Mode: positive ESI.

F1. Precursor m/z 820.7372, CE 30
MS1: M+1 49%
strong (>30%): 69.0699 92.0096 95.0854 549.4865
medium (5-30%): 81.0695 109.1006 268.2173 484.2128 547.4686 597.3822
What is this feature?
triacylglycerol; TG 48:2; C51H94O6; [M+NH4]+. Elutes at 15.2 min.
Annotated peaks: 69.0699 = C5H9+; 81.0695 = C6H9+; 95.0854 = C7H11+; 109.1006 = C8H13+; 268.2173 = C20H28+•; 549.4865 = C35H65O4+

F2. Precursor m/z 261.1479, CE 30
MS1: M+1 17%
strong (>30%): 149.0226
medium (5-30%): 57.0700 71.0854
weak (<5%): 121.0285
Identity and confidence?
Ion formula C16H21O3+; adduct and structure open. Likely class: Benzene and substituted derivatives. Elutes at 15.2 min.
Annotated peaks: 57.0700 = C4H9+; 71.0854 = C5H11+ (C11H10O3 lost); 149.0226 = C8H5O3+ (C8H16 lost)

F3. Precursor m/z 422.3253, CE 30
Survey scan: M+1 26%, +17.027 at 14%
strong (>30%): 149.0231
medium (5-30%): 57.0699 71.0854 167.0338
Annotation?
Likely formula C25H40O4 ([M+NH4]+, ion C25H44NO4+). Likely class: Benzene and substituted derivatives. Elutes at 15.3 min.
Annotated peaks: 57.0699 = C4H9+; 71.0854 = C5H11+; 149.0231 = C8H5O3+; 167.0338 = C8H7O4+

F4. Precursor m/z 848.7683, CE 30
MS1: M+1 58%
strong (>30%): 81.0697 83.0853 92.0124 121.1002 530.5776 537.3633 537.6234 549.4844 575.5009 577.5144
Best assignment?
Ion formula C53H102NO6+; adduct and structure open. Likely class: Glycerolipids. Elutes at 15.2 min.
Annotated peaks: 81.0697 = C6H9+; 83.0853 = C6H11+; 121.1002 = C9H13+; 549.4844 = C35H65O4+; 575.5009 = C37H67O4+

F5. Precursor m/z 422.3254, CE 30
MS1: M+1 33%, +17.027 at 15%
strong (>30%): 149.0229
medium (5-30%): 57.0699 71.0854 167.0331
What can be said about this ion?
Likely formula C25H40O4 ([M+NH4]+, ion C25H44NO4+). Likely class: Benzene and substituted derivatives. Elutes at 15.1 min.
Annotated peaks: 57.0699 = C4H9+; 71.0854 = C5H11+; 149.0229 = C8H5O3+; 167.0331 = C8H7O4+

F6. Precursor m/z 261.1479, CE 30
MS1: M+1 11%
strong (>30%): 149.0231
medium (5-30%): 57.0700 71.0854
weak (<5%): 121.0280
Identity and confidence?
Ion formula C16H21O3+; adduct and structure open. Likely class: Benzene and substituted derivatives. Elutes at 15.1 min.
Annotated peaks: 57.0700 = C4H9+; 71.0854 = C5H11+ (C11H10O3 lost); 149.0231 = C8H5O3+ (C8H16 lost)

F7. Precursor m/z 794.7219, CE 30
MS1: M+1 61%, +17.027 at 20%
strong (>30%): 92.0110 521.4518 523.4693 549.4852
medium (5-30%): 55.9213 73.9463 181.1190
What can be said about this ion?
Level 3: TG 46:1 | C49H92O6 | [M+NH4]+. Elutes at 15.3 min.
Annotated peaks: 523.4693 = C33H63O4+; 549.4852 = C35H65O4+

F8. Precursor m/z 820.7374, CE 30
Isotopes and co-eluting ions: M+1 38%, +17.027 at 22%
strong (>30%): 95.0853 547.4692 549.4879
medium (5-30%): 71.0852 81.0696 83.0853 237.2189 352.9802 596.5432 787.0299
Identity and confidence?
[M+NH4]+ of TG 48:2, C51H94O6 (rule-based lipid annotation). Elutes at 15.3 min.
Annotated peaks: 71.0852 = C5H11+; 81.0696 = C6H9+; 83.0853 = C6H11+; 95.0853 = C7H11+; 547.4692 = C35H63O4+; 549.4879 = C35H65O4+

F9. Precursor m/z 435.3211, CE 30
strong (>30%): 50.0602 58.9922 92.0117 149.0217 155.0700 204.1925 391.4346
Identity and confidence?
Unassigned. Elutes at 15.3 min.

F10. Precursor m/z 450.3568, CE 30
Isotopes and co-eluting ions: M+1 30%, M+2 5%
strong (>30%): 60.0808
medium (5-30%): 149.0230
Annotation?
Ion formula C27H48NO4+; adduct and structure open. Elutes at 15.2 min.
Annotated peaks: 60.0808 = C3H10N+; 149.0230 = C8H5O3+

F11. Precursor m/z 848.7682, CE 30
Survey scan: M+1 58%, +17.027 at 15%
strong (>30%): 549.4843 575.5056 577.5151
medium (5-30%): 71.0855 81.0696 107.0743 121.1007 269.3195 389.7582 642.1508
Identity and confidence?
triacylglycerol; TG 50:2; C53H98O6; [M+NH4]+. Elutes at 15.1 min.
Annotated peaks: 71.0855 = C5H11+; 81.0696 = C6H9+; 121.1007 = C9H13+; 269.3195 = C19H41+

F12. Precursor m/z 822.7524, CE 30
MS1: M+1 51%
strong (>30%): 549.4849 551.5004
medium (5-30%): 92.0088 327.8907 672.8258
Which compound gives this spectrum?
Lipid: TG 48:1 (C51H96O6, [M+NH4]+). Elutes at 15.1 min.
Annotated peaks: 549.4849 = C35H65O4+; 551.5004 = C35H67O4+

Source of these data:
Species: Mus musculus
Instrument: Thermo Q Exactive Orbitrap
Sample: treatment: branched-chain fatty acid mix (iso-FA 16:0, iso-FA 17:0, anteiso-FA 17:0); time: 96 h; genotype: wild type; material: differentiated adipocytes (cultured cells); dose: 100 uM; strain: 3T3-L1
Dataset: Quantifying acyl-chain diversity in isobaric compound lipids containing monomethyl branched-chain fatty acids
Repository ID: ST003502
